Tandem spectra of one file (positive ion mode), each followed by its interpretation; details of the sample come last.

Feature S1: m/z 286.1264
286.1248 [100] (C11H21NNaO6+ (precursor)) / 101.0600 [11] (C5H9O2+) / 142.0865 [10] (C7H12NO2+) / 130.0864 [9] (C6H12NO2+) / 70.0655 [9] (C4H8N+) / 55.0549 [9] (C4H7+) / 268.1176 [8] / 72.0810 [8] (C4H10N+) / 128.0702 [7] (C6H10NO2+) / 144.1024 [7] (C7H14NO2+) / 87.0443 [6] (C4H7O2+) / 86.0601 [6] (C4H8NO+) / 126.0915 [6] (C7H12NO+) / 214.9617 [5]
-> Ion C11H21NNaO6+, likely [M+Na]+ of C11H21NO6; structure open. Likely class: Carboxylic acids and derivatives. Another ion of the same compound would help confirm this. Estimated probability 0.92. tR 0.4 min.

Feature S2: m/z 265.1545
265.1553 [100] (C14H21N2O3+ (precursor)) / 165.1024 [48] (C9H13N2O+) / 101.0601 [21] (C5H9O2+) / 148.0761 [17] (C9H10NO+) / 83.0496 [12] (C5H7O+) / 55.0549 [12] (C4H7+) / 149.0599 [10] (C9H9O2+) / 166.0858 [9] (C9H12NO2+) / 160.9884 [8] / 70.0145 [8]
-> The ion is C14H21N2O3+. Estimated probability 0.96. tR 0.6 min.

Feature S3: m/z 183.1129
124.0758 [100] (C7H10NO+) / 166.0858 [48] (C9H12NO2+) / 183.1133 [29] (C9H15N2O2+ (precursor)) / 113.9637 [18] / 138.0916 [18] (C8H12NO+) / 131.9742 [16] / 123.0809 [13] (C8H11O+) / 141.9780 [9] / 96.0808 [8] (C6H10N+) / 141.9588 [7] / 110.0605 [7] (C6H8NO+) / 159.9690 [7] / 74.0387 [6] / 56.9299 [5]
-> The ion is C9H15N2O2+. Estimated probability 1.00. tR 1.3 min.

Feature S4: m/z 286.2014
286.2027 [100] (C15H28NO4+ (precursor)) / 109.1013 [29] (C8H13+) / 112.0759 [28] (C6H10NO+) / 156.0659 [17] (C7H10NO3+) / 101.0594 [15] (C5H9O2+) / 114.0549 [13] (C5H8NO2+) / 142.0865 [12] (C7H12NO2+) / 268.1907 [11] (C15H26NO3+) / 84.0810 [11] (C5H10N+) / 100.0760 [10] (C5H10NO+) / 160.0977 [7] (C7H14NO3+) / 174.0767 [7] (C7H12NO4+) / 275.7243 [6] / 57.0703 [6] (C4H9+)
-> The ion is C15H28NO4+. Estimated probability 1.00. tR 2.3 min.

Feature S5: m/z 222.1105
222.1106 [100] (C10H17NNaO3+ (precursor)) / 93.0701 [7] (C7H9+) / 137.0962 [7] (C9H13O+) / 58.0655 [6] (C3H8N+) / 84.0808 [6] (C5H10N+) / 119.0855 [5] (C9H11+) / 135.0074 [5] / 197.8521 [5]
-> The ion is C10H17NNaO3+. Another ion of the same compound would help confirm this. Estimated probability 0.93. tR 2.5 min.

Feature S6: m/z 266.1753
266.1751 [100] (C15H24NO3+ (precursor)) / 100.0758 [33] (C5H10NO+) / 204.1385 [7] (C13H18NO+) / 107.0492 [6] (C7H7O+) / 209.0778 [3] / 118.0865 [3] (C5H12NO2+) / 222.1486 [2] (C13H20NO2+) / 101.0599 [2] (C5H9O2+) / 132.0844 [2] / 82.1125 [2] / 61.8907 [1]
-> The ion is C15H24NO3+. Estimated probability 1.00. tR 2.5 min.

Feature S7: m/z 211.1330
147.1171 [100] (C11H15+) / 81.0702 [64] (C6H9+) / 119.0859 [41] (C9H11+) / 105.0702 [36] (C8H9+) / 123.1170 [35] (C9H15+) / 157.1012 [30] (C12H13+) / 121.1013 [26] (C9H13+) / 91.0543 [25] (C7H7+) / 67.0546 [25] (C5H7+) / 175.1115 [24] (C12H15O+) / 193.1225 [23] (C12H17O2+) / 165.1274 [22] (C11H17O+) / 79.0546 [22] (C6H7+) / 211.1328 [22] (C12H19O3+ (precursor))
-> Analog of FA 12:2;O2; mass difference -18.0106, -H2O. Ion formula C12H19O3+. The formula is firmer than the structure. tR 3.3 min.

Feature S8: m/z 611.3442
344.1728 [100] (C19H24N2O4+•) / 468.2500 [78] (C26H34N3O5+) / 343.1645 [39] / 301.1541 [31] (C17H21N2O3+) / 593.3354 [30] (C33H45N4O6+) / 329.1511 [12] / 180.1013 [12] (C10H14NO2+) / 231.1138 [12] (C13H15N2O2+) / 469.2545 [10] / 345.1759 [9] / 285.1593 [7] (C17H21N2O2+) / 408.7672 [7] / 194.0829 [7] / 287.1779 [6]
-> Ion C33H47N4O7+, likely [M+H]+ of C33H46N4O7; structure open. Likely class: Tetrapyrroles and derivatives. Estimated probability 0.95. tR 3.7 min.

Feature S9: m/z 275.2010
275.2010 [100] (C18H27O2+ (precursor)) / 133.1016 [27] (C10H13+) / 105.0701 [24] (C8H9+) / 147.1169 [23] (C11H15+) / 119.0858 [18] (C9H11+) / 257.1912 [14] (C18H25O+) / 81.0701 [14] (C6H9+) / 91.0543 [13] (C7H7+) / 93.0699 [12] (C7H9+) / 95.0857 [11] (C7H11+) / 107.0857 [11] (C8H11+) / 159.1173 [10] (C12H15+) / 145.1016 [10] (C11H13+) / 163.1119 [10] (C11H15O+)
-> FA 18:4;O, C18H28O3, [M+H-H2O]+ (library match). Belongs to fatty acid. tR 4.4 min.

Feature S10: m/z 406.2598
406.2599 [100] (C23H36NO5+ (precursor)) / 388.2498 [64] (C23H34NO4+) / 100.0758 [59] (C5H10NO+) / 370.2390 [39] (C23H32NO3+) / 173.0962 [19] (C12H13O+) / 289.1815 [17] / 220.1335 [13] (C13H18NO2+) / 163.1116 [13] (C11H15O+) / 389.2564 [12] (C23H35NO4+•) / 271.1689 [11] (C18H23O2+) / 133.9866 [9] / 159.0806 [8] (C11H11O+) / 371.2455 [8] (C23H33NO3+•) / 147.1166 [8] (C11H15+)
-> The ion is C23H36NO5+. Estimated probability 0.99. tR 4.5 min.

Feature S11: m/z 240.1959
240.1961 [100] (C14H26NO2+ (precursor)) / 194.1901 [63] (C13H24N+) / 95.0856 [50] (C7H11+) / 177.1638 [27] (C13H21+) / 81.0703 [24] (C6H9+) / 121.1012 [22] (C9H13+) / 69.0703 [20] (C5H9+) / 93.0700 [18] (C7H9+) / 109.1012 [16] (C8H13+) / 135.1170 [15] (C10H15+) / 67.0546 [15] (C5H7+) / 83.0858 [14] (C6H11+) / 97.1015 [13] (C7H13+) / 124.1122 [12] (C8H14N+)
-> The ion is C14H26NO2+. Estimated probability 1.00. tR 4.7 min.
Candidates, with the chance of each: 14-amino-14-oxotetradecanoic acid, NC(=O)CCCCCCCCCCCCC(=O)O as [M+H-H2O]+ (in silico) (0.11); azacyclopentadecane-2,15-dione, O=C1CCCCCCCCCCCCC(=O)N1 as [M+H]+ (0.09); 13-cyanotridecanoic acid, N#CCCCCCCCCCCCCC(=O)O as [M+H]+ (0.05); none of these (0.75)

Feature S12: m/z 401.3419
383.3316 [100] (C27H43O+) / 95.0856 [23] (C7H11+) / 401.3422 [21] (C27H45O2+ (precursor)) / 81.0702 [21] (C6H9+) / 159.1169 [20] (C12H15+) / 145.1014 [18] (C11H13+) / 123.0424 [14] / 107.0854 [14] (C8H11+) / 135.1173 [13] (C10H15+) / 213.1648 [12] (C16H21+) / 384.3348 [12] / 133.1012 [11] (C10H13+) / 109.1014 [11] (C8H13+) / 227.1794 [10] (C17H23+)
-> The ion is C27H45O2+. Likely class: Steroids and steroid derivatives. Estimated probability 0.98. tR 5.2 min.
Candidates, with the chance of each: C=C1CCC(O)CC1=CC=C1CCCC2(C)C1CCC2C(C)CCCC(C)CO as [M+H]+ (0.07); 27alpha-Hydroxy-8-dehydrocholesterol, CC(CO)CCCC(C)C1CCC2C3=C(CCC21C)C1(C)CCC(O)CC1=CC3 as [M+H]+ (0.06); CC(CO)CCCC(C)C1(C)CCC2=C1CCC1C2CC=C2CC(O)CCC21C as [M+H]+ (0.04); 5beta-cholestane-3alpha,7alpha,12alpha,26-tetrol, CC(CO)CCCC(C)C1CCC2C3C(O)CC4CC(O)CCC4(C)C3CC(O)C12C as [M+H-2H2O]+ (0.04); Calcidiol, C=C1CCC(O)CC1=CC=C1CCCC2(C)C1CCC2C(C)CCCC(C)(C)O as [M+H]+ (0.03); none of these (0.76)

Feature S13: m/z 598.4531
57.0340 [100] (C3H5O+) / 157.1221 [43] (C9H17O2+) / 59.0496 [26] (C3H7O+) / 115.0752 [15] (C6H11O2+) / 99.0803 [13] (C6H11O+) / 162.0307 [7] / 504.0642 [7] / 89.0353 [7] / 98.0770 [7] / 70.9081 [7] / 146.1002 [7] / 61.8967 [6] / 57.9881 [6]
-> Ion C30H64NO10+, likely [M+NH4]+ of C30H60O10; structure open. Likely class: Organooxygen compounds. Estimated probability 0.92. tR 6.3 min.
Candidates for C30H60O10 [M+NH4]+, with the chance of each: C=CCOCC(C)OCC(C)OCC(C)OCC(C)OCC(C)OCC(C)OCC(C)OCC(C)OCC(C)O (in silico) (0.18); C=CCOC(C)COC(C)COC(C)COC(C)COC(C)COC(C)COC(C)COC(C)COC(C)CO (in silico) (0.05); none of these (0.77)

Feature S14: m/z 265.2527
265.2528 [100] (C18H33O+ (precursor)) / 69.0703 [64] (C5H9+) / 95.0856 [62] (C7H11+) / 83.0857 [58] (C6H11+) / 247.2423 [56] (C18H31+) / 81.0701 [52] (C6H9+) / 97.1013 [49] (C7H13+) / 109.1013 [40] (C8H13+) / 135.1168 [37] (C10H15+) / 121.1013 [36] (C9H13+) / 55.0548 [28] (C4H7+) / 149.1326 [26] (C11H17+) / 67.0546 [26] (C5H7+) / 93.0700 [24] (C7H9+)
-> The ion is C18H33O+. Likely class: Fatty Acyls. Estimated probability 1.00. tR 6.8 min.

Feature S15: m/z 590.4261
89.0598 [100] / 133.0860 [53] / 71.0859 [33] (C5H11+) / 121.0649 [24] (C8H9O+) / 291.2326 [23] (C19H31O2+) / 247.2065 [22] (C17H27O+) / 85.1015 [20] (C6H13+) / 57.0704 [18] (C4H9+) / 165.0910 [17] (C10H13O2+) / 87.0443 [16] (C4H7O2+) / 177.1123 [16] / 147.0840 [5] / 131.0710 [5] (C6H11O3+) / 139.0079 [5]
-> Ion C31H60NO9+, likely [M+NH4]+ of C31H56O9; structure open. Likely class: Phenol ethers. Estimated probability 0.98. tR 6.8 min.
Candidates for C31H56O9 [M+NH4]+, with the chance of each: CCCCCCCCCc1ccc(OCCOCCOCCOCCOCCOCCOCCOCCO)cc1 (0.42); CCCCCCC(C)(C)c1ccc(OCCOCCOCCOCCOCCOCCOCCOCCO)cc1 (0.07); CCC(C)CCC(CC)c1ccc(OCCOCCOCCOCCOCCOCCOCCOCCO)cc1 (0.03); none of these (0.48)

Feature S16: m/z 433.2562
331.1881 [100] (C18H28NaO4+) / 253.1411 [44] (C12H22NaO4+) / 433.2566 [20] (C23H38NaO6+ (precursor)) / 332.1921 [9] / 92.9389 [4] / 291.1526 [4] / 407.2846 [4] / 157.0064 [4] / 60.8895 [4] / 143.0192 [3] / 112.9917 [3]
-> Ion C23H38NaO6+, likely [M+Na]+ of C23H38O6; structure open. Estimated probability 0.95. tR 7.6 min.
Candidates for C23H38O6 [M+Na]+, with the chance of each: CCC(C)C(=O)OC1CCCC2C=CC(C)C(CCC(O)CC(O)CC(=O)O)C21 (0.19); CCC(C)C(=O)OC1CC(C)CC2C=CCC(CCC(O)CC(O)CC(=O)O)C21 (0.09); CCC(C)C(=O)OC1CC(O)CC2CCC(C)C(CCC3CC(O)CC(=O)O3)C21 (0.08); none of these (0.64)

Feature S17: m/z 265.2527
265.2528 [100] (C18H33O+ (precursor)) / 95.0856 [58] (C7H11+) / 81.0701 [58] (C6H9+) / 69.0703 [58] (C5H9+) / 247.2423 [54] (C18H31+) / 97.1013 [49] (C7H13+) / 83.0858 [49] (C6H11+) / 135.1169 [42] (C10H15+) / 109.1013 [37] (C8H13+) / 121.1012 [33] (C9H13+) / 149.1326 [23] (C11H17+) / 55.0548 [21] (C4H7+) / 123.1170 [21] (C9H15+) / 107.0856 [20] (C8H11+)
-> The ion is C18H33O+. Likely class: Fatty Acyls. Estimated probability 1.00. tR 7.8 min.

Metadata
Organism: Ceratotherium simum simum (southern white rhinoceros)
Instrument: Q Exactive
Sample metadata: latitude and longitude as deposited: 32.88 N, 117.23 W; method: C18 reverse phase, positive ESI, Q Exactive; sex: female; extract: methanol-water (1:1); material: feces; setting: zoo; health: healthy
Dataset: SD Zoo - Rhino fecal samples 2019
Keywords: Rhino, fecal
